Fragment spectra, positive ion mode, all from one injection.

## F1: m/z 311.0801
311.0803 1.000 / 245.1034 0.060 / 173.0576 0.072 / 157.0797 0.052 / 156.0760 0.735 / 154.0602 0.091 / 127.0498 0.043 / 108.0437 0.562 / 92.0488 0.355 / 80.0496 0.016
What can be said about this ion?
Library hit: Sulfadimethoxine; C12H14N4O4S; [M+H]+; COc1cc(NS(=O)(=O)c2ccc(N)cc2)nc(OC)n1. Isomers are not excluded. (Benzene and substituted derivatives). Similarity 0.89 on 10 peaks. RT = 7.0 min.
Peak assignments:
- 80.0496 = C5H6N+
- 92.0488 = C6H6N+ (piece *c1ccc(N)cc1)
- 108.0437 = C6H6NO+
- 127.0498 = C5H7N2O2+ (loss of C7H8N2O2S)
- 154.0602 = C6H8N3O2+ (piece *Nc1cc(OC)nc(OC)n1)
- 156.0760 = C6H10N3O2+ (piece *Nc1cc(OC)nc(OC)n1)
- 245.1034 = C12H13N4O2+ (loss of H2O2S)
- 311.0803 = C12H15N4O4S+ (precursor)

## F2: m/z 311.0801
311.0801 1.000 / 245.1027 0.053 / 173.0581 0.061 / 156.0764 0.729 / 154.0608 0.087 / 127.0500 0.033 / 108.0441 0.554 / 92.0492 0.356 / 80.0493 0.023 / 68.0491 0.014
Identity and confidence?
Sulfadimethoxine, C12H14N4O4S, [M+H]+, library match (level 2). SMILES COc1cc(NS(=O)(=O)c2ccc(N)cc2)nc(OC)n1 A positional isomer or stereoisomer could give the same spectrum. RT = 7.0 min.
Peak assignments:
- 68.0491 = C4H6N+
- 92.0492 = C6H6N+ (piece *c1ccc(N)cc1)
- 108.0441 = C6H6NO+
- 127.0500 = C5H7N2O2+ (loss of C7H8N2O2S)
- 154.0608 = C6H8N3O2+ (piece *Nc1cc(OC)nc(OC)n1)
- 156.0764 = C6H10N3O2+ (piece *Nc1cc(OC)nc(OC)n1)
- 245.1027 = C12H13N4O2+ (loss of H2O2S)
- 311.0801 = C12H15N4O4S+ (precursor)

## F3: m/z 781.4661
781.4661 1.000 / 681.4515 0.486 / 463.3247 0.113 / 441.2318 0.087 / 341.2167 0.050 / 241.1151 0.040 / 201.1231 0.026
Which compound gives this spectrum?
No confident match or formula. RT = 9.5 min

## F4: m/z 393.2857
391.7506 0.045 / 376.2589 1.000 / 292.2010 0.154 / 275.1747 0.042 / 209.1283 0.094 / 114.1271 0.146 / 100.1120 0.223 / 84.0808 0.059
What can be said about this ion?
Tentative composition C21H37N4O3+. Estimated probability 0.85. RT = 10.0 min.
Peak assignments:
- 84.0808 = C5H10N+
- 100.1120 = C6H14N+
- 114.1271 = C7H16N+
- 209.1283 = C11H17N2O2+ (loss of C10H20N2O)
- 275.1747 = C16H23N2O2+ (loss of C5H14N2O)
- 292.2010 = C16H26N3O2+ (loss of C5H11NO)
- 376.2589 = C21H34N3O3+ (loss of NH3)

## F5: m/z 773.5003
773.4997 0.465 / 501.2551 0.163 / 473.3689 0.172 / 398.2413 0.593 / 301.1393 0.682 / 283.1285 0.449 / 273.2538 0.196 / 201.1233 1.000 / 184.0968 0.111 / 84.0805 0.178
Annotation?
Unknown. RT = 10.0 min

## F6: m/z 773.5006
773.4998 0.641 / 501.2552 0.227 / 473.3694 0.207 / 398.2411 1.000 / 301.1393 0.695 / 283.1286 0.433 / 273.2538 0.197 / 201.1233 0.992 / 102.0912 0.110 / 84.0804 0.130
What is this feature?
Unassigned. RT = 10.1 min

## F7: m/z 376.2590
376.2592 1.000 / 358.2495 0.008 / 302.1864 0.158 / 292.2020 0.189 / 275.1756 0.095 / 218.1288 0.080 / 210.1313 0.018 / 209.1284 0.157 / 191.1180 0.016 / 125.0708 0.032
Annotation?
The ion is C21H34N3O3+. Estimated probability 0.94. RT = 10.5 min.
Peak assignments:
- 125.0708 = C6H9N2O+
- 191.1180 = C11H15N2O+ (loss of C10H19NO2)
- 209.1284 = C11H17N2O2+ (loss of C10H17NO)
- 218.1288 = C12H16N3O+ (loss of C9H18O2)
- 275.1756 = C16H23N2O2+ (loss of C5H11NO)
- 292.2020 = C16H26N3O2+ (loss of C5H8O)
- 302.1864 = C17H24N3O2+ (loss of C4H10O)
- 376.2592 = C21H34N3O3+ (precursor)

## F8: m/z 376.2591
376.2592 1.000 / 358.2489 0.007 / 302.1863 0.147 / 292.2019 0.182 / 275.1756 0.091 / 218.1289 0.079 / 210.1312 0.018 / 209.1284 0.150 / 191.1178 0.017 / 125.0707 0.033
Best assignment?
The ion is C21H34N3O3+. Likely class: Benzene and substituted derivatives. Estimated probability 0.94. RT = 10.6 min.
Peak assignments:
- 125.0707 = C6H9N2O+
- 191.1178 = C11H15N2O+ (loss of C10H19NO2)
- 209.1284 = C11H17N2O2+ (loss of C10H17NO)
- 218.1289 = C12H16N3O+ (loss of C9H18O2)
- 275.1756 = C16H23N2O2+ (loss of C5H11NO)
- 292.2019 = C16H26N3O2+ (loss of C5H8O)
- 302.1863 = C17H24N3O2+ (loss of C4H10O)
- 376.2592 = C21H34N3O3+ (precursor)

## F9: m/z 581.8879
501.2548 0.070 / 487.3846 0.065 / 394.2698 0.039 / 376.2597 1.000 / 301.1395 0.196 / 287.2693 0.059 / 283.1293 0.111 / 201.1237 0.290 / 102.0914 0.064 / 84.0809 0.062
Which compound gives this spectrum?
Not annotated. RT = 10.6 min

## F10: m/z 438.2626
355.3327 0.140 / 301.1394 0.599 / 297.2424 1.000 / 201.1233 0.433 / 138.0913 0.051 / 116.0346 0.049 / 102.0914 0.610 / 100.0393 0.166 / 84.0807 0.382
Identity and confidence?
Level 3: LPE 15:1 | C20H40NO7P | [M+H]+. RT = 11.0 min.
Peak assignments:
- 84.0807 = C5H10N+
- 100.0393 = C4H6NO2+
- 102.0914 = C5H12NO+
- 116.0346 = C4H6NO3+
- 138.0913 = C8H12NO+
- 297.2424 = C18H33O3+ (loss of C2H8NO4P)
- 301.1394 = C11H26O7P+ (loss of C9H15N)

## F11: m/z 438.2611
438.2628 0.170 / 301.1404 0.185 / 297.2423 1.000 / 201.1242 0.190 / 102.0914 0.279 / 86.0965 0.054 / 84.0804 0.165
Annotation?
LPE 15:1, C20H40NO7P, [M+H]+; lysophosphatidylethanolamine by its class-specific fragments. RT = 11.1 min.
Peak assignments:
- 84.0804 = C5H10N+
- 102.0914 = C5H12NO+
- 297.2423 = C18H33O3+ (loss of C2H8NO4P)
- 301.1404 = C11H26O7P+ (loss of C9H15N)
- 438.2628 = C20H41NO7P+ (precursor)

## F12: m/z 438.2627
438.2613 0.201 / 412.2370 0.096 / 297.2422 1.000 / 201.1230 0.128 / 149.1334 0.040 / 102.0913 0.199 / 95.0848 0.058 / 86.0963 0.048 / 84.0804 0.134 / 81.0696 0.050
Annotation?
LPE 15:1, C20H40NO7P, [M+H]+; lysophosphatidylethanolamine by its class-specific fragments. RT = 11.1 min.
Peak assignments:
- 81.0696 = C6H9+
- 84.0804 = C5H10N+
- 95.0848 = C7H11+
- 102.0913 = C5H12NO+
- 149.1334 = C11H17+
- 297.2422 = C18H33O3+ (loss of C2H8NO4P)
- 438.2613 = C20H41NO7P+ (precursor)

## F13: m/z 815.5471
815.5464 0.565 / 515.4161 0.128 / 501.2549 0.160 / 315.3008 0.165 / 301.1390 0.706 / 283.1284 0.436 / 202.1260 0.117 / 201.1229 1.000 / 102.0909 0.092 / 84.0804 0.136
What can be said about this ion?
Unknown. RT = 11.6 min

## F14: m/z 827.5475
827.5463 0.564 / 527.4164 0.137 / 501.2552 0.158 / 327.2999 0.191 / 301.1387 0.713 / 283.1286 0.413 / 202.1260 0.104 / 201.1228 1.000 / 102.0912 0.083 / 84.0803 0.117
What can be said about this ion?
No annotation. RT = 11.6 min

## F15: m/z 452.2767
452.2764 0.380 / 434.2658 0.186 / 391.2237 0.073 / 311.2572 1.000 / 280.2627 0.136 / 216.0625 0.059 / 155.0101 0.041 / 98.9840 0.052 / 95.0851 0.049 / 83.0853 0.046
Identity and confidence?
[M+H]+ of LPE 16:1, C21H42NO7P (rule-based lipid annotation). Double-bond position and branching are not determined. RT = 11.9 min.
Peak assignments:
- 83.0853 = C6H11+
- 95.0851 = C7H11+
- 98.9840 = H4O4P+
- 155.0101 = C3H8O5P+
- 216.0625 = C5H15NO6P+
- 280.2627 = C18H34NO+ (loss of C3H9O6P)
- 311.2572 = C19H35O3+ (loss of C2H8NO4P)
- 391.2237 = C19H36O6P+ (loss of C2H7NO)
- 434.2658 = C21H41NO6P+ (loss of H2O)
- 452.2764 = C21H43NO7P+ (precursor)

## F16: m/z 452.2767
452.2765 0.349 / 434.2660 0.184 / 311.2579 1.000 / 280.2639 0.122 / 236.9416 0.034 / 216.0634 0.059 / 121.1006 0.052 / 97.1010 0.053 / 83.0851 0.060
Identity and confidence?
[M+H]+ of LPE 16:1, C21H42NO7P (rule-based lipid annotation). RT = 11.9 min.
Peak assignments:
- 83.0851 = C6H11+
- 97.1010 = C7H13+
- 121.1006 = C9H13+
- 216.0634 = C5H15NO6P+
- 280.2639 = C18H34NO+ (loss of C3H9O6P)
- 311.2579 = C19H35O3+ (loss of C2H8NO4P)
- 434.2660 = C21H41NO6P+ (loss of H2O)
- 452.2765 = C21H43NO7P+ (precursor)

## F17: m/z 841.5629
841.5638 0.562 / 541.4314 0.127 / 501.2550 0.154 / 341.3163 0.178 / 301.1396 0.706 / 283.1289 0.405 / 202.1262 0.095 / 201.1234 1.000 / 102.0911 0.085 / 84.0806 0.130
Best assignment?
Not annotated. RT = 12.0 min

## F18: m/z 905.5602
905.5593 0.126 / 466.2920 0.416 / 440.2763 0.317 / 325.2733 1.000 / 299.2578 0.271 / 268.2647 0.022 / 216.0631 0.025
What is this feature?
Unknown. RT = 12.1 min

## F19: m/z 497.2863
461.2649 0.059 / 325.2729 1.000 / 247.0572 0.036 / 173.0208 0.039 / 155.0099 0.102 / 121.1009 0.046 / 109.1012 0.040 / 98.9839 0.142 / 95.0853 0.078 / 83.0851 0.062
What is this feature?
C23H46O9P+; most likely C23H45O9P as [M+H]+. No structure assigned. Likely class: Glycerophospholipids. Estimated probability 0.98. RT = 12.1 min.
Peak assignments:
- 83.0851 = C6H11+
- 95.0853 = C7H11+
- 98.9839 = H4O4P+
- 109.1012 = C8H13+
- 121.1009 = C9H13+
- 155.0099 = C3H8O5P+
- 325.2729 = C20H37O3+ (loss of C3H9O6P)
- 461.2649 = C23H42O7P+ (loss of 2 H2O)

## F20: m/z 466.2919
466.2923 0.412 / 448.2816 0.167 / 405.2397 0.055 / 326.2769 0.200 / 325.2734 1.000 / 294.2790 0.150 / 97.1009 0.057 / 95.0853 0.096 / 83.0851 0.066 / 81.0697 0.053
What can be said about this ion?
Level 3: LPE 17:1 | C22H44NO7P | [M+H]+. RT = 12.2 min.
Peak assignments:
- 81.0697 = C6H9+
- 83.0851 = C6H11+
- 95.0853 = C7H11+
- 97.1009 = C7H13+
- 294.2790 = C19H36NO+ (loss of C3H9O6P)
- 325.2734 = C20H37O3+ (loss of C2H8NO4P)
- 405.2397 = C20H38O6P+ (loss of C2H7NO)
- 448.2816 = C22H43NO6P+ (loss of H2O)
- 466.2923 = C22H45NO7P+ (precursor)

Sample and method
Organism or sample type: Pleionea
Instrument: impact II
Preparation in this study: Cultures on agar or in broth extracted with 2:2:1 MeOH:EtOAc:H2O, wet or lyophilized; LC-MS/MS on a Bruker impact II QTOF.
Strain: CnH1-48
Extract: Lyophilized
Medium: agar
Title: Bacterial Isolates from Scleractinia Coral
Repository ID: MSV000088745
